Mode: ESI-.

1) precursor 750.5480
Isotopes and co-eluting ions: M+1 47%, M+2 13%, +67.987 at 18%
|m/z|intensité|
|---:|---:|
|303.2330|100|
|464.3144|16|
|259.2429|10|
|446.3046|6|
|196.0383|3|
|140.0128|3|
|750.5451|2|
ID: Likely formula C43H78NO7P ([M-H]-, ion C43H77NO7P-). Likely class: Glycerophospholipids. Retention 12.3 min. CE 27.5.
Fragment ions: 259.2429 C19H31-; 303.2330 C20H31O2-; 446.3046 C23H45NO5P-; 464.3144 C23H47NO6P-; 750.5451 C43H77NO7P- (precursor)

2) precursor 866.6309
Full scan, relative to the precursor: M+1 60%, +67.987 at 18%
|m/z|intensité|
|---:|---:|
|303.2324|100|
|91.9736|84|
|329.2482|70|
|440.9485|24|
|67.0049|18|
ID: No confident match or formula. Retention 12.5 min. CE 27.5.

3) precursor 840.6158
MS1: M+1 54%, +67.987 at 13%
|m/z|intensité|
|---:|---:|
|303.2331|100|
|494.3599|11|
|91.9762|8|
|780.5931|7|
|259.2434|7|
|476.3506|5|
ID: Likely formula C46H86NO7P ([M+HCOO]-, ion C47H87NO9P-). Likely class: Glycerophospholipids. Retention 12.6 min. CE 27.5.
Fragment ions: 259.2434 C19H31-; 303.2331 C20H31O2-; 476.3506 C25H51NO5P-; 494.3599 C25H53NO6P-; 780.5931 C45H83NO7P- loss of C2H4O2

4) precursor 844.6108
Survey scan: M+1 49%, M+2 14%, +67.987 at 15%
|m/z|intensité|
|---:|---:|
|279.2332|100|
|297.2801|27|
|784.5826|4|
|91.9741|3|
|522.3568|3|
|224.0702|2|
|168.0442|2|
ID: Head-group and chain ions give phosphatidylcholine: PC 18:2_19:0, C45H86NO8P, [M+HCOO]-. Retention 12.6 min. CE 27.5.
Fragment ions: 279.2332 C18H31O2-; 297.2801 C19H37O2-

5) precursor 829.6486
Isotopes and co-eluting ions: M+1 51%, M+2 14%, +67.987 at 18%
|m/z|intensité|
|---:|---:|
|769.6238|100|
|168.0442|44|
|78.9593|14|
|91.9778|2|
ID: [M+HCOO]- of SM 40:2;O2, C45H89N2O6P. Retention 12.6 min. CE 27.5.
Fragment ions: 78.9593 O3P-; 168.0442 C4H11NO4P-; 769.6238 C44H86N2O6P- loss of C2H4O2

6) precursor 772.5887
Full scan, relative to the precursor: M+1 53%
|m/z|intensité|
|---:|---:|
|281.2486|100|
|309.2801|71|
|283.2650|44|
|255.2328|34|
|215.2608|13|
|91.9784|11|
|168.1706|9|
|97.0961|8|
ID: Likely formula C43H84NO8P ([M-H]-, ion C43H83NO8P-). Likely class: Glycerophospholipids. Retention 12.7 min. CE 27.5.
Fragment ions: 255.2328 C16H31O2-; 281.2486 C18H33O2-; 283.2650 C18H35O2-; 309.2801 C20H37O2-

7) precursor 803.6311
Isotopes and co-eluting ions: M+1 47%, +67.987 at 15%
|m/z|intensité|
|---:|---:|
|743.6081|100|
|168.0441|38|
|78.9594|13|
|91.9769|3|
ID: Fragments are those of a sphingomyelin. Mass fits SM 38:1;O2, C43H87N2O6P, as [M+HCOO]-. Retention 12.7 min. CE 27.5.
Fragment ions: 78.9594 O3P-; 168.0441 C4H11NO4P-; 743.6081 C42H84N2O6P- loss of C2H4O2

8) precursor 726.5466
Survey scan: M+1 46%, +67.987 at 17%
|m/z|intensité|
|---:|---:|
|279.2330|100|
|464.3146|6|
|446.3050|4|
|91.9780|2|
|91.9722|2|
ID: Likely formula C41H78NO7P ([M-H]-, ion C41H77NO7P-). Likely class: Glycerophospholipids. Retention 12.7 min. CE 27.5.
Fragment ions: 279.2330 C18H31O2-; 464.3146 C23H47NO6P-

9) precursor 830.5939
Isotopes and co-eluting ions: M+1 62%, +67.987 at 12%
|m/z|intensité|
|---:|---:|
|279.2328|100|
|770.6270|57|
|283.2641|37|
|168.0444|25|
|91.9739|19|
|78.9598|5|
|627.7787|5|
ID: Composition C45H85NO10P-; not identified further. Likely class: Glycerophospholipids. Retention 12.8 min. CE 27.5.
Fragment ions: 78.9598 O3P-; 168.0444 C4H11NO4P-; 279.2328 C18H31O2-; 283.2641 C18H35O2-

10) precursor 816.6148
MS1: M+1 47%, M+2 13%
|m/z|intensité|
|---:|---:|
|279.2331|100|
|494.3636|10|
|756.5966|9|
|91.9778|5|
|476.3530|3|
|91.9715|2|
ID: Likely formula C44H86NO7P ([M+HCOO]-, ion C45H87NO9P-). Likely class: Glycerophospholipids. Retention 12.8 min. CE 27.5.
Fragment ions: 279.2331 C18H31O2-; 494.3636 C25H53NO6P-; 756.5966 C43H83NO7P- loss of C2H4O2

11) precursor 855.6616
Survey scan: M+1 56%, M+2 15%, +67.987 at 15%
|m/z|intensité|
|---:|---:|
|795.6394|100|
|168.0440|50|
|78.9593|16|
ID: sphingomyelin; SM 42:3;O2; C47H91N2O6P; [M+HCOO]-. Retention 12.8 min. CE 27.5.
Fragment ions: 78.9593 O3P-; 168.0440 C4H11NO4P-; 795.6394 C46H88N2O6P- loss of C2H4O2

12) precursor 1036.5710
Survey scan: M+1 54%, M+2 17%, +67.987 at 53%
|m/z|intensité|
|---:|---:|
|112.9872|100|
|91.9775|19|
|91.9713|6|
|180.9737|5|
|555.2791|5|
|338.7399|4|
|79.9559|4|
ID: Not annotated. Retention 12.9 min. CE 27.5.

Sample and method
Organism: Mus musculus
MS platform: Thermo Q Exactive Orbitrap
This injection: medium: control diet; treatment: dimethyl fumarate; material: blood plasma; diet: ctrl; sample source: Plasma; chromatography: Reversed phase; Thermo Acclaim C30 (150 x 2.1mm,3um)
Dataset: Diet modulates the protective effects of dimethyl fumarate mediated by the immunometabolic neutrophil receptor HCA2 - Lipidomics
